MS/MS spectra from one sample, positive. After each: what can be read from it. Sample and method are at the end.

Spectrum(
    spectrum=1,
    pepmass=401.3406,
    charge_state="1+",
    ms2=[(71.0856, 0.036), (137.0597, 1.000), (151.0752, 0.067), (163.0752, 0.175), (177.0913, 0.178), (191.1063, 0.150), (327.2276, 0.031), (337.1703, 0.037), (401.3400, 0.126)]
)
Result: Composition C27H45O2+; not identified further. RT 404 s.
Chance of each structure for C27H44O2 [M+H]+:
  CC(=CCCC1(C)CCc2cc(O)cc(C)c2O1)CCCC(C)CCCC(C)C, p=0.30
  none of these, p=0.70
Peak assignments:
  137.0597: C8H9O2+
  151.0752: C9H11O2+
  163.0752: C10H11O2+
  177.0913: C11H13O2+
  191.1063: C12H15O2+
  401.3400: C27H45O2+ (precursor)

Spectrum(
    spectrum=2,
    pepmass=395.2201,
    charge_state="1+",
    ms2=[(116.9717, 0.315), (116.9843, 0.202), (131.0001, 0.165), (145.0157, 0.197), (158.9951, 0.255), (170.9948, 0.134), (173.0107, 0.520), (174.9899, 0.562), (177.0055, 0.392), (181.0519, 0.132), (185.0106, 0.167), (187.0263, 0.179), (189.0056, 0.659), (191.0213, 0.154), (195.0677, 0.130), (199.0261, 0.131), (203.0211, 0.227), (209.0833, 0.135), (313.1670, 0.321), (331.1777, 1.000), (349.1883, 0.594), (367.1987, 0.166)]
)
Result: Unassigned. RT 405 s.

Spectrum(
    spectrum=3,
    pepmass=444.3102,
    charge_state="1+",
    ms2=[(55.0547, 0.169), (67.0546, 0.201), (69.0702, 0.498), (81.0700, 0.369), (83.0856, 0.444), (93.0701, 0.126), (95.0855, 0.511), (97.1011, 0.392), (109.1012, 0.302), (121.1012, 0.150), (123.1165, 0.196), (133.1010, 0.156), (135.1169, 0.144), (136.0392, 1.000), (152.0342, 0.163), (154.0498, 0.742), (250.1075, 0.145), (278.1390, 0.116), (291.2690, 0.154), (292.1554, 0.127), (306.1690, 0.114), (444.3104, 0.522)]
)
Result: Composition C27H42NO4+; not identified further. RT 410 s.
Peak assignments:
  55.0547: C4H7+
  67.0546: C5H7+
  69.0702: C5H9+
  81.0700: C6H9+
  83.0856: C6H11+
  93.0701: C7H9+
  95.0855: C7H11+
  97.1011: C7H13+
  109.1012: C8H13+
  121.1012: C9H13+
  123.1165: C9H15+
  133.1010: C10H13+
  135.1169: C10H15+
  136.0392: C7H6NO2+
  152.0342: C7H6NO3+
  154.0498: C7H8NO3+
  250.1075: C13H16NO4+
  278.1390: C15H20NO4+
  291.2690: C20H35O+
  292.1554: C16H22NO4+
  306.1690: C17H24NO4+
  444.3104: C27H42NO4+ (precursor)

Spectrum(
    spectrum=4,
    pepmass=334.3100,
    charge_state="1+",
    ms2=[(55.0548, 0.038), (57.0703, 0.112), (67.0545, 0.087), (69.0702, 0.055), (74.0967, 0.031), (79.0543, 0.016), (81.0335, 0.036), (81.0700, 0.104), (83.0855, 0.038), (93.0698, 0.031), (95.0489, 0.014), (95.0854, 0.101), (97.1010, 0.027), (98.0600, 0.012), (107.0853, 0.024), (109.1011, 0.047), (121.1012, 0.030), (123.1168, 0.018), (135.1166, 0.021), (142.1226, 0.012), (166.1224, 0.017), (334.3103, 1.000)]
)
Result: Composition C22H40NO+; not identified further. RT 411 s.
Peak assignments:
  55.0548: C4H7+
  57.0703: C4H9+
  67.0545: C5H7+
  69.0702: C5H9+
  74.0967: C4H12N+
  79.0543: C6H7+
  81.0335: C5H5O+
  81.0700: C6H9+
  83.0855: C6H11+
  93.0698: C7H9+
  95.0489: C6H7O+
  95.0854: C7H11+
  97.1010: C7H13+
  98.0600: C5H8NO+
  107.0853: C8H11+
  109.1011: C8H13+
  121.1012: C9H13+
  123.1168: C9H15+
  135.1166: C10H15+
  142.1226: C8H16NO+
  166.1224: C10H16NO+
  334.3103: C22H40NO+ (precursor)

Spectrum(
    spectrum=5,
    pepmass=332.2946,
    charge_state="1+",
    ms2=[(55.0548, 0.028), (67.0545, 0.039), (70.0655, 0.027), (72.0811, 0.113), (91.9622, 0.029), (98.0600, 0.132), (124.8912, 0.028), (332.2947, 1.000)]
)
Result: C22H38NO+; most likely C22H37NO as [M+H]+. No structure assigned. RT 418 s.
Peak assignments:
  55.0548: C4H7+
  67.0545: C5H7+
  70.0655: C4H8N+
  72.0811: C4H10N+
  98.0600: C5H8NO+
  332.2947: C22H38NO+ (precursor)

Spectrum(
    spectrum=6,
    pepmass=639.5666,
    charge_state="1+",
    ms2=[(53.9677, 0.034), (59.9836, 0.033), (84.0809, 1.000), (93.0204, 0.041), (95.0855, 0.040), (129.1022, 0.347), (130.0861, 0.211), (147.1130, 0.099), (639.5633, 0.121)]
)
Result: Composition C38H75N2O5+; not identified further. RT 421 s.
Peak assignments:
  84.0809: C5H10N+
  95.0855: C7H11+
  129.1022: C6H13N2O+
  130.0861: C6H12NO2+
  147.1130: C6H15N2O2+
  639.5633: C38H75N2O5+ (precursor)

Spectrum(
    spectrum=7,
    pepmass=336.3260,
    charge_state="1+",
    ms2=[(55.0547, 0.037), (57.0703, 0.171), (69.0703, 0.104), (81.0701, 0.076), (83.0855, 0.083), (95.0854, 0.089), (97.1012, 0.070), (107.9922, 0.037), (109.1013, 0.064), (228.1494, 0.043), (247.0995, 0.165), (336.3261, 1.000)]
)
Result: Composition C22H42NO+; not identified further. RT 422 s.
Peak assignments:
  55.0547: C4H7+
  57.0703: C4H9+
  69.0703: C5H9+
  81.0701: C6H9+
  83.0855: C6H11+
  95.0854: C7H11+
  97.1012: C7H13+
  109.1013: C8H13+
  336.3261: C22H42NO+ (precursor)

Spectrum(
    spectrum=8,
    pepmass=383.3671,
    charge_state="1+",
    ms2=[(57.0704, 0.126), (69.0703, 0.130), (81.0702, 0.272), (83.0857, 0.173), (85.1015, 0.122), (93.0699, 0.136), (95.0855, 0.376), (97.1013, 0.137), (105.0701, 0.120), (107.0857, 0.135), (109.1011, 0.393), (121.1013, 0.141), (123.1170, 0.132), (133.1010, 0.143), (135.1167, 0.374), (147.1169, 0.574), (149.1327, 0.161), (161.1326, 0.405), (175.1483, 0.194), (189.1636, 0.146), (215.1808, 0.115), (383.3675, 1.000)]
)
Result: Composition C28H47+; not identified further. Likely class: Steroids and steroid derivatives. RT 425 s.
Peak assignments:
  57.0704: C4H9+
  69.0703: C5H9+
  81.0702: C6H9+
  83.0857: C6H11+
  85.1015: C6H13+
  93.0699: C7H9+
  95.0855: C7H11+
  97.1013: C7H13+
  105.0701: C8H9+
  107.0857: C8H11+
  109.1011: C8H13+
  121.1013: C9H13+
  123.1170: C9H15+
  133.1010: C10H13+
  135.1167: C10H15+
  147.1169: C11H15+
  149.1327: C11H17+
  161.1326: C12H17+
  175.1483: C13H19+
  189.1636: C14H21+
  383.3675: C28H47+ (precursor)

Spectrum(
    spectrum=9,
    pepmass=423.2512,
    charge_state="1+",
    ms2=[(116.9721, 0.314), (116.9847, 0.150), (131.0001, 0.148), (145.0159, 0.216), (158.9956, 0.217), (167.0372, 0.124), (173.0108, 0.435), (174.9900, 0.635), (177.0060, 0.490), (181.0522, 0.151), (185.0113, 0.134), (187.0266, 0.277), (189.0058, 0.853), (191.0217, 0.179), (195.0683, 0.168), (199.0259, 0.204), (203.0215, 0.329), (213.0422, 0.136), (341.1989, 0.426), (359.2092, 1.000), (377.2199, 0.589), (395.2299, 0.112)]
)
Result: No confident match or formula. RT 430 s.

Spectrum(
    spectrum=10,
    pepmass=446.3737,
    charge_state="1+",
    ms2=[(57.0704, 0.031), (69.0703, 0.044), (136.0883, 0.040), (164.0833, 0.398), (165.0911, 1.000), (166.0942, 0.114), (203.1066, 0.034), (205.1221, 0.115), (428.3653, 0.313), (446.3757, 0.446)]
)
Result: No confident match or formula. RT 432 s.

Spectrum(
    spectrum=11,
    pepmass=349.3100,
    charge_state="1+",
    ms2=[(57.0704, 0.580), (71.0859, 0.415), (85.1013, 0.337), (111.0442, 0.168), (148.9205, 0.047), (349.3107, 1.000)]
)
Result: Composition C23H41O2+; not identified further. RT 434 s.
Peak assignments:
  57.0704: C4H9+
  71.0859: C5H11+
  85.1013: C6H13+
  111.0442: C6H7O2+
  349.3107: C23H41O2+ (precursor)

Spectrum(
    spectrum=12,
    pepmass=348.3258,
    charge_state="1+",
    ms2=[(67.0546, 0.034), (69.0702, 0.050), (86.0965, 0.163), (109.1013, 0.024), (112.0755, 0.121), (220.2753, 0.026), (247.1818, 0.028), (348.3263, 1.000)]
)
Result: Composition C23H42NO+; not identified further. RT 440 s.
Peak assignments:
  67.0546: C5H7+
  69.0702: C5H9+
  86.0965: C5H12N+
  109.1013: C8H13+
  112.0755: C6H10NO+
  348.3263: C23H42NO+ (precursor)

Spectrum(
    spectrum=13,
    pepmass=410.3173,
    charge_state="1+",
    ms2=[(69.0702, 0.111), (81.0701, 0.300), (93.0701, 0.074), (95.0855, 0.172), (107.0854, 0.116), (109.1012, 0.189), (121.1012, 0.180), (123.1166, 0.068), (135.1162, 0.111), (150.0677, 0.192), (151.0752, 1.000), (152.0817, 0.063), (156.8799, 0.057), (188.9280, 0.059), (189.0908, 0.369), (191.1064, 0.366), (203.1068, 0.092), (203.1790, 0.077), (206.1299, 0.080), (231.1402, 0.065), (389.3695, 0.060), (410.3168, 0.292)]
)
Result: Formula only (level 4): ion C28H42O2+; adduct uncertain. RT 443 s.
Peak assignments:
  69.0702: C5H9+
  81.0701: C6H9+
  93.0701: C7H9+
  95.0855: C7H11+
  107.0854: C8H11+
  109.1012: C8H13+
  121.1012: C9H13+
  123.1166: C9H15+
  135.1162: C10H15+
  150.0677: C9H10O2+•
  151.0752: C9H11O2+
  189.0908: C12H13O2+
  191.1064: C12H15O2+
  203.1068: C13H15O2+
  203.1790: C15H23+
  410.3168: C28H42O2+ (precursor)

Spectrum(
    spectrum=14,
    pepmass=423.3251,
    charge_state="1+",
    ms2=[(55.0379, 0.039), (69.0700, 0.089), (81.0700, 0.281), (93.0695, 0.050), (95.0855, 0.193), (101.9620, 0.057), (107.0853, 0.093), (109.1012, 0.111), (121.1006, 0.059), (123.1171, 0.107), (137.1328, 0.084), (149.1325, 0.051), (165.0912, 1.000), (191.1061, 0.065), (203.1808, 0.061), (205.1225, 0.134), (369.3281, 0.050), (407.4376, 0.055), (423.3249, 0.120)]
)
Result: Composition C29H43O2+; not identified further. RT 452 s.
Chance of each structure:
  CC(C)=CCCC(C)=CC=CC(C)=CCCC1(C)CCc2c(C)c(O)c(C)c(C)c2O1 as [M+H]+, p=0.22
  Vatiquinone, CC(C)=CCCC(C)=CCCC(C)=CCCC(C)(O)CCC1=C(C)C(=O)C(C)=C(C)C1=O as [M+H-H2O]+, p=0.21
  none of these, p=0.57
Peak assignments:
  69.0700: C5H9+
  81.0700: C6H9+
  93.0695: C7H9+
  95.0855: C7H11+
  107.0853: C8H11+
  109.1012: C8H13+
  121.1006: C9H13+
  123.1171: C9H15+
  137.1328: C10H17+
  149.1325: C11H17+
  165.0912: C10H13O2+
  191.1061: C12H15O2+
  205.1225: C13H17O2+
  423.3249: C29H43O2+ (precursor)

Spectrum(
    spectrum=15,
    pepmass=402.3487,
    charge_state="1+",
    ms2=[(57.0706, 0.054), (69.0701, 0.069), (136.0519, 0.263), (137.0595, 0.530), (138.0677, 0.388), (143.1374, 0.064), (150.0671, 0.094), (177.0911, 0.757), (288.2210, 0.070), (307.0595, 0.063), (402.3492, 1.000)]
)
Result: No confident match or formula. RT 469 s.

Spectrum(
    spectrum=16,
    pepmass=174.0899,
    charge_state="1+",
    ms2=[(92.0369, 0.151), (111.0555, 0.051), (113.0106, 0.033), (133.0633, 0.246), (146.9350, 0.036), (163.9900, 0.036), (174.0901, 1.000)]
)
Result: No confident match or formula. RT 576 s.

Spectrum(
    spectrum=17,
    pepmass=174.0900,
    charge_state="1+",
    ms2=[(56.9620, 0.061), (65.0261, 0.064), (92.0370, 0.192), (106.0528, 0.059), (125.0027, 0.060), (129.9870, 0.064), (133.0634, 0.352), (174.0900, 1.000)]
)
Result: Unknown. RT 609 s.

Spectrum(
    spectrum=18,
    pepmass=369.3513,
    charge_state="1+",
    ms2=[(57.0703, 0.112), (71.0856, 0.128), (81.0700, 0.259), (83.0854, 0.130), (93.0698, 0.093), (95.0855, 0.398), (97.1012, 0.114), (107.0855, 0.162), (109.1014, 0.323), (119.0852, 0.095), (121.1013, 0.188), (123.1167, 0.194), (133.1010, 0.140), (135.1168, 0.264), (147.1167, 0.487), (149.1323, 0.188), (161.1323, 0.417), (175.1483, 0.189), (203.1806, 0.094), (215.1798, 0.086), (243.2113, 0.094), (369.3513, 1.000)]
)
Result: Precursor ion composition C27H45+; no structure assigned. RT 615 s.
Peak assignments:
  57.0703: C4H9+
  71.0856: C5H11+
  81.0700: C6H9+
  83.0854: C6H11+
  93.0698: C7H9+
  95.0855: C7H11+
  97.1012: C7H13+
  107.0855: C8H11+
  109.1014: C8H13+
  119.0852: C9H11+
  121.1013: C9H13+
  123.1167: C9H15+
  133.1010: C10H13+
  135.1168: C10H15+
  147.1167: C11H15+
  149.1323: C11H17+
  161.1323: C12H17+
  175.1483: C13H19+
  215.1798: C16H23+
  243.2113: C18H27+
  369.3513: C27H45+ (precursor)

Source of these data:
Sample origin: Homo sapiens
Mass spectrometer: Q Exactive
Sample: material: feces; time: day 0 of diet; treatment: Rox diet; clinical group: rheumatoid arthritis
Data set: Pilot Data - Human Rheumatoid arthritis
Tags: blood serum, blood plasma, fecal, human, metabolomics
Repository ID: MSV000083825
